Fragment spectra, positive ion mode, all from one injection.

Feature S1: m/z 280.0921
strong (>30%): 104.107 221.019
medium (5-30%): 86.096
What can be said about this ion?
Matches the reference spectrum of Glycero-3-phosphocholine. Formula C8H20NO6P, ion [M+Na]+, structure C[N+](C)(C)CCOP(=O)([O-])OCC(O)CO. Belongs to Glycerophospholipids. RT 9.0 min.
Peak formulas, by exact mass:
m/z 221.019 C5H11NaO6P+
m/z 104.107 C5H14NO+ choline
m/z 86.096 C5H12N+

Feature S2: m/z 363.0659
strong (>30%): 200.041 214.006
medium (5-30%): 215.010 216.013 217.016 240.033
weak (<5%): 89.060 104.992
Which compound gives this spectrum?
Not annotated. RT 9.4 min.

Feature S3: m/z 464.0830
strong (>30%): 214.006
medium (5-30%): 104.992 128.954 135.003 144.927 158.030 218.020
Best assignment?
Not annotated. RT 9.6 min.

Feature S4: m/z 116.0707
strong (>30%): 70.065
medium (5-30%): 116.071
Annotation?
C5H10NO2+; most likely C5H9NO2 as [M+H]+. No structure assigned. Likely class: Carboxylic acids and derivatives. Estimated probability 0.95. RT 9.5 min.
Peak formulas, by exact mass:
m/z 116.071 precursor
m/z 70.065 C4H8N+
Candidates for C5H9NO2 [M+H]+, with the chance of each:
Proline, O=C(O)C1CCCN1 0.40
Allylglycine, C=CCC(N)C(=O)O 0.03
not listed 0.57

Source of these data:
Organism: Mus musculus
MS platform: Q Exactive
Method: Q Exactive; 13C6-glucose labelling
Material: bone marrow-derived macrophages
Title: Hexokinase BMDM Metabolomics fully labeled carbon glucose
Tags: Hexokinase
Accession: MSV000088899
